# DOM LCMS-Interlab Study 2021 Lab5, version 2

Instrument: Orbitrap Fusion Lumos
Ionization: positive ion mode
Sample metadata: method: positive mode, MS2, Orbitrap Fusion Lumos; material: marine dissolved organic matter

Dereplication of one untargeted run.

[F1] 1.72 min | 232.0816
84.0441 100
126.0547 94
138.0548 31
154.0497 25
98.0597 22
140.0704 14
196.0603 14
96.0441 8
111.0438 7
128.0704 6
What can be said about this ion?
Fragment formulas: 138.0548 C7H8NO2+, 126.0547 C6H8NO2+, 84.0441 C4H6NO+. Ion formula C9H14NO6+; adduct and structure open.

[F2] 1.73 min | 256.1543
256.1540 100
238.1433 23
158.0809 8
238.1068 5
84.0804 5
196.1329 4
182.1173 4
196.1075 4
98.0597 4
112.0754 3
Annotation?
Fragment formulas: 238.1433 C13H20NO3+, 158.0809 C7H12NO3+, 84.0804 C5H10N+. Ion formula C13H22NO4+; adduct and structure open.

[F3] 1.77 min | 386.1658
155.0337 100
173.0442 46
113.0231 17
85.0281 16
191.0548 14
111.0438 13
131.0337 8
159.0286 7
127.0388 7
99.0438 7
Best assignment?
Fragment formulas: 173.0442 C7H9O5+, 155.0337 C7H7O4+, 113.0231 C5H5O3+, 85.0281 C4H5O2+. C14H28NO11+; most likely C14H24O11 as [M+NH4]+. No structure assigned. Class: Organooxygen compounds.

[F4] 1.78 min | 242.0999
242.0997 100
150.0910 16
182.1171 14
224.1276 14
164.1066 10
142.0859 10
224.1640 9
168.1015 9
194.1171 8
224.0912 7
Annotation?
C9H17NNaO5+; most likely C9H17NO5 as [M+Na]+. No structure assigned. Class: Organooxygen compounds. Another ion of the same compound would help confirm this.

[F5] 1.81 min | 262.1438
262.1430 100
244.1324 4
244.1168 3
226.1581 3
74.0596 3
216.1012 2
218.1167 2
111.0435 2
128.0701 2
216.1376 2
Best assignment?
Assigned ions: 244.1324 C15H18NO2+, 218.1167 C13H16NO2+, 216.1012 C13H14NO2+, 74.0596 C3H8NO+. Ion formula C15H20NO3+; adduct and structure open.
Possible structures for C15H19NO3 [M+H]+ (probability): O=C1CC2C(=CCN3C(=O)CC4CCCCC423)CO1: 0.29; CC1=C2C3OC(=O)C(C)C3CCC2(C)C=CC1=NO: 0.15; CC1=C2CC34OC3(C)CC3NC34C(C)CC2OC1=O: 0.06; none of these: 0.50

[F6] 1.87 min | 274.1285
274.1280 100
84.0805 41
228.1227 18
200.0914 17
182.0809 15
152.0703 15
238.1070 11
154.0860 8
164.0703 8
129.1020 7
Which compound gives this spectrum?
Assigned ions: 228.1227 C11H18NO4+, 200.0914 C9H14NO4+, 182.0809 C9H12NO3+, 84.0805 C5H10N+. Ion formula C12H20NO6+; adduct and structure open.

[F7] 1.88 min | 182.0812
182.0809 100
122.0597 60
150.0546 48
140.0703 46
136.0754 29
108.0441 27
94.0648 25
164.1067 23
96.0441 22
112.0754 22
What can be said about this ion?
Fragments: 150.0546 C8H8NO2+, 140.0703 C7H10NO2+, 136.0754 C8H10NO+, 122.0597 C7H8NO+, 108.0441 C6H6NO+, 94.0648 C6H8N+. Ion formula C9H12NO3+; adduct and structure open.

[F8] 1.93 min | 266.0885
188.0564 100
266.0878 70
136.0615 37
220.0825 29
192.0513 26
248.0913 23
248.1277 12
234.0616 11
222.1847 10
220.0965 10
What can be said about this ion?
Fragment formulas: 234.0616 C9H8N5O3+, 220.0825 C9H10N5O2+, 192.0513 C7H6N5O2+, 188.0564 C8H6N5O+, 136.0615 C5H6N5+. C10H12N5O4+; most likely C10H11N5O4 as [M+H]+. No structure assigned. Class: Carboxylic acids and derivatives.
Possible structures for C10H11N5O4 [M+H]+ (probability): COC(=O)CC(Nc1ncnc2nc[nH]c12)C(=O)O (in silico): 0.10; 2-(7H-purin-6-ylamino)pentanedioic acid, O=C(O)CCC(Nc1ncnc2nc[nH]c12)C(=O)O: 0.04; none of these: 0.86

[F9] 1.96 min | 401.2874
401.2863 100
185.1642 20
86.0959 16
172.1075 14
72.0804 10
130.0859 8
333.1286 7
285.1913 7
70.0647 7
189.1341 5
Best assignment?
Fragments: 185.1642 C10H21N2O+, 172.1075 C7H14N3O2+, 86.0959 C5H12N+. C18H37N6O4+; most likely C18H36N6O4 as [M+H]+. No structure assigned. Class: Polypeptides.

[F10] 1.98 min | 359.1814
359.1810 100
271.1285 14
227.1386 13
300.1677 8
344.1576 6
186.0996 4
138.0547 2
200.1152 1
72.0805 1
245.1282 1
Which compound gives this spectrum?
Fragments: 271.1285 C12H19N2O5+, 227.1386 C11H19N2O3+, 138.0547 C7H8NO2+. C16H27N2O7+; most likely C16H26N2O7 as [M+H]+. No structure assigned.

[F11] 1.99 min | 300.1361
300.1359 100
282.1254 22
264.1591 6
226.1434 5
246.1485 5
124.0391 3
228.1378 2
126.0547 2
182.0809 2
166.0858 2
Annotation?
Fragments: 282.1254 C15H21ClNO2+, 264.1591 C15H22NO3+, 226.1434 C12H20NO3+. Ion formula C15H23ClNO3+; adduct and structure open.

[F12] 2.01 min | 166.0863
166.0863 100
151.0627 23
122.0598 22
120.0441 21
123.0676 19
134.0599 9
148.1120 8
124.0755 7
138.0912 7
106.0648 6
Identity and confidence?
Fragment formulas: 134.0599 C8H8NO+, 122.0598 C7H8NO+, 120.0441 C7H6NO+. Ion formula C9H12NO2+; adduct and structure open.

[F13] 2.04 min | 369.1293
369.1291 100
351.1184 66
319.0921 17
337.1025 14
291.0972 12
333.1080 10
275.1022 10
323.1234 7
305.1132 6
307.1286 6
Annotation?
Assigned ions: 351.1184 C16H19N2O7+, 319.0921 C15H15N2O6+. C16H21N2O8+; most likely C16H20N2O8 as [M+H]+. No structure assigned.

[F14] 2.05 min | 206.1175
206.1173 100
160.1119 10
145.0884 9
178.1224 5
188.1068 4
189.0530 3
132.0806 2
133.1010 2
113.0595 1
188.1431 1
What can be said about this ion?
Main product ions: 178.1224 C11H16NO+, 160.1119 C11H14N+. Ion formula C12H16NO2+; adduct and structure open.

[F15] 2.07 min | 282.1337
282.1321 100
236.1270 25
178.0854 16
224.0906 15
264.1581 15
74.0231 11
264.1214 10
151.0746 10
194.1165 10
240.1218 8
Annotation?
Fragments: 236.1270 C13H18NO3+, 224.0906 C11H14NO4+, 178.0854 C10H12NO2+, 74.0231 C2H4NO2+. C14H20NO5+; most likely C14H19NO5 as [M+H]+. No structure assigned.
Possible structures for C14H19NO5 [M+H]+ (probability): CC(=O)C=CC=C(C)C1CNC(C(=O)O)C1CC(=O)O (in silico): 0.22; none of these: 0.78

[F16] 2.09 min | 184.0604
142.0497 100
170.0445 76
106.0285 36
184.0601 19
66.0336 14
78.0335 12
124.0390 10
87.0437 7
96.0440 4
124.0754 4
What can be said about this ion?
Main product ions: 170.0445 C7H8NO4+, 142.0497 C6H8NO3+, 124.0390 C6H6NO2+, 106.0285 C6H4NO+, 78.0335 C5H4N+, 66.0336 C4H4N+. Ion formula C8H10NO4+; adduct and structure open. Class: Pyridines and derivatives.

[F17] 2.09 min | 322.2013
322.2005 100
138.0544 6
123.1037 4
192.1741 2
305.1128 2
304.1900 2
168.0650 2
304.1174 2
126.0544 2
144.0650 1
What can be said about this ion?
Fragments: 192.1741 C13H22N+, 138.0544 C7H8NO2+. Ion formula C18H28NO4+; adduct and structure open.

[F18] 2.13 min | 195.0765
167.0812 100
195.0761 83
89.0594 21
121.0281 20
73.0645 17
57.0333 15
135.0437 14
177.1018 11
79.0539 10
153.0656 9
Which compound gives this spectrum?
Assigned ions: 167.0812 C8H11N2O2+, 121.0281 C7H5O2+. Ion formula C9H11N2O3+; adduct and structure open.

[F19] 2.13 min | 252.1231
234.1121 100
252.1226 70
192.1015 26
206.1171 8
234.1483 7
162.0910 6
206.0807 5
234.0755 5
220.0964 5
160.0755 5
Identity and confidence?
Fragment formulas: 234.1121 C13H16NO3+, 220.0964 C12H14NO3+, 206.1171 C12H16NO2+, 206.0807 C11H12NO3+, 192.1015 C11H14NO2+, 162.0910 C10H12NO+. Ion formula C13H18NO4+; adduct and structure open.

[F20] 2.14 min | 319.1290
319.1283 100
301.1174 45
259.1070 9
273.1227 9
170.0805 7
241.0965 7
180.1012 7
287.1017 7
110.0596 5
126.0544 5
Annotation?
Fragments: 301.1174 C16H17N2O4+, 259.1070 C14H15N2O3+. Ion formula C16H19N2O5+; adduct and structure open.

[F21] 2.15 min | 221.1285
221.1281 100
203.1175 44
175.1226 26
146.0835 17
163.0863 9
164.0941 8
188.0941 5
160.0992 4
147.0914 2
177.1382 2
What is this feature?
Main product ions: 203.1175 C12H15N2O+, 175.1226 C11H15N2+, 163.0863 C9H11N2O+. Ion formula C12H17N2O2+; adduct and structure open.

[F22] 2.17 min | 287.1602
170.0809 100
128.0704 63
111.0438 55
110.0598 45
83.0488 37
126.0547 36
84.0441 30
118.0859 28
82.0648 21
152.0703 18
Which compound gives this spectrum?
Fragments: 170.0809 C8H12NO3+, 128.0704 C6H10NO2+, 126.0547 C6H8NO2+, 111.0438 C6H7O2+, 110.0598 C6H8NO+, 83.0488 C5H7O+. Ion formula C13H23N2O5+; adduct and structure open.

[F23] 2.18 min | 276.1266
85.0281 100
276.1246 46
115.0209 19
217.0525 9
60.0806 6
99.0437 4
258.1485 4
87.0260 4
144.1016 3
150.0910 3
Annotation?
Main product ions: 115.0209 C5H7OS+, 85.0281 C4H5O2+. Best ion formula, uncertain: C12H22NO4S+.

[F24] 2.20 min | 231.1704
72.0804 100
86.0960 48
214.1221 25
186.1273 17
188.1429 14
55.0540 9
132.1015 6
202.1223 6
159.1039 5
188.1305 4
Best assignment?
Fragment formulas: 86.0960 C5H12N+, 72.0804 C4H10N+, 55.0540 C4H7+. C11H23N2O3+; most likely C11H22N2O3 as [M+H]+. No structure assigned. Class: Carboxylic acids and derivatives.
Possible structures for C11H22N2O3 [M+H]+ (probability): Valylleucine, CC(C)CC(NC(=O)C(N)C(C)C)C(=O)O: 0.10; none of these: 0.90

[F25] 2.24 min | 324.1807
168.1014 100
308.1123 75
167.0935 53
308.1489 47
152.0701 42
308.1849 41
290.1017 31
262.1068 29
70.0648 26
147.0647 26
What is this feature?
Peaks explained: 308.1489 C16H22NO5+, 262.1068 C14H16NO4+, 168.1014 C9H14NO2+, 152.0701 C8H10NO2+, 147.0647 C6H11O4+, 70.0648 C4H8N+. Ion formula C17H26NO5+; adduct and structure open.
Possible structures for C17H25NO5 [M+H]+ (probability): C=CCON=C(CCC)C1C(=O)CC(C)(C)C(C(=O)OC)C1=O: 0.30; CCC1C2C(CCCN3C(=O)CCC23)OC12OC(=O)C(C)C2O: 0.03; none of these: 0.67

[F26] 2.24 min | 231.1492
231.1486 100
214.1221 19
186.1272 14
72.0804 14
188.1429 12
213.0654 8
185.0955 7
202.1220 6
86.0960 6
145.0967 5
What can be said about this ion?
Fragment formulas: 214.1221 C14H16NO+, 188.1429 C13H18N+, 186.1272 C13H16N+, 72.0804 C4H10N+. Ion formula C14H19N2O+; adduct and structure open.

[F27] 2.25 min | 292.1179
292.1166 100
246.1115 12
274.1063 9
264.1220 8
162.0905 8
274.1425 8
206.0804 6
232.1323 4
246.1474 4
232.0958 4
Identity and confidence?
Main product ions: 274.1063 C15H16NO4+, 246.1115 C14H16NO3+. Ion formula C15H18NO5+; adduct and structure open.

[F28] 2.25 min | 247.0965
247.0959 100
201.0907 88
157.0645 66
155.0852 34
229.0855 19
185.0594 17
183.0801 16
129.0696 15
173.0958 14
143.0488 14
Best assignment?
Main product ions: 201.0907 C13H13O2+, 157.0645 C11H9O+, 155.0852 C12H11+. Ion formula C14H15O4+; adduct and structure open.

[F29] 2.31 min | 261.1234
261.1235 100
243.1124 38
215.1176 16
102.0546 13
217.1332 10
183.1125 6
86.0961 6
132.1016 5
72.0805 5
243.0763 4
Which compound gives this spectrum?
Fragments: 243.1124 C14H15N2O2+, 215.1176 C13H15N2O+, 102.0546 C4H8NO2+. Ion formula C14H17N2O3+; adduct and structure open.

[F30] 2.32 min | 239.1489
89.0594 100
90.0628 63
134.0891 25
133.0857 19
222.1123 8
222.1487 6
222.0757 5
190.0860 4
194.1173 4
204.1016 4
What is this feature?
Main product ions: 133.0857 C6H13O3+, 89.0594 C4H9O2+. C10H23O6+; most likely C10H22O6 as [M+H]+. No structure assigned.
Possible structures for C10H22O6 [M+H]+ (probability): pentaethylene glycol, OCCOCCOCCOCCOCCO: 0.34; none of these: 0.66

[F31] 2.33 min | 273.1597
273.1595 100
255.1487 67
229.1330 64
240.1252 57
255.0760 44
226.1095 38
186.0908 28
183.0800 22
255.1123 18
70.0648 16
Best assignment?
Fragment formulas: 255.1487 C16H19N2O+, 229.1330 C14H17N2O+, 186.0908 C12H12NO+, 183.0800 C13H11O+. Best ion formula, uncertain: C16H21N2O2+.

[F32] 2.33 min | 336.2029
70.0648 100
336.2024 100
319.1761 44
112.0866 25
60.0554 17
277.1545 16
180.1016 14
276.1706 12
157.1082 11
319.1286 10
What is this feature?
Main product ions: 319.1761 C16H23N4O3+, 112.0866 C5H10N3+, 70.0648 C4H8N+. C16H26N5O3+; most likely C16H25N5O3 as [M+H]+. No structure assigned. Class: Carboxylic acids and derivatives.

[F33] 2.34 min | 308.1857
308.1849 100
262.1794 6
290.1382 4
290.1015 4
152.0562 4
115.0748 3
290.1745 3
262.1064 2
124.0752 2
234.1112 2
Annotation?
Fragment formulas: 290.1745 C17H24NO3+, 262.1794 C16H24NO2+, 234.1112 C13H16NO3+, 124.0752 C7H10NO+, 115.0748 C6H11O2+. Ion formula C17H26NO4+; adduct and structure open.

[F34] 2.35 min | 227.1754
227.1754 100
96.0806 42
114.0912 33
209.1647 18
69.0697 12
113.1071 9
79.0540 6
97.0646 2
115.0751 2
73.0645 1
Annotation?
Fragments: 114.0912 C6H12NO+, 96.0806 C6H10N+. Ion formula C12H23N2O2+; adduct and structure open.

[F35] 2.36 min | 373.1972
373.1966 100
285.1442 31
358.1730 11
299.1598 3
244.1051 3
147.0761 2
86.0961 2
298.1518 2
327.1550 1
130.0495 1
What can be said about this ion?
C17H29N2O7+; most likely C17H28N2O7 as [M+H]+. No structure assigned. Class: Carboxylic acids and derivatives.

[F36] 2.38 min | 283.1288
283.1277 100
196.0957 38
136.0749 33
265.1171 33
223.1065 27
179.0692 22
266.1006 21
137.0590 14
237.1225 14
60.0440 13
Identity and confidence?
Main product ions: 265.1171 C13H17N2O4+, 223.1065 C11H15N2O3+, 196.0957 C10H14NO3+, 136.0749 C8H10NO+. C13H19N2O5+; most likely C13H18N2O5 as [M+H]+. No structure assigned. Class: Carboxylic acids and derivatives.

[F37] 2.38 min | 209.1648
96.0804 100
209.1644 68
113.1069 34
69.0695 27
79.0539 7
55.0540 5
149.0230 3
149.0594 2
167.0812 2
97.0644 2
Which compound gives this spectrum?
Main product ions: 113.1069 C6H13N2+, 96.0804 C6H10N+, 79.0539 C6H7+, 69.0695 C5H9+, 55.0540 C4H7+. Ion formula C12H21N2O+; adduct and structure open.
Possible structures for C12H20N2O [M+H]+ (probability): 1-(3,4,5,6-tetrahydro-2H-azepin-7-yl)azepan-2-one, O=C1CCCCCN1C1=NCCCCC1: 0.12; none of these: 0.88

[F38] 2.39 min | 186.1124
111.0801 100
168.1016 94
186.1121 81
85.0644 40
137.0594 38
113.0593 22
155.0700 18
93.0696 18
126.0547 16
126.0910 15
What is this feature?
Ion formula C9H16NO3+; adduct and structure open.
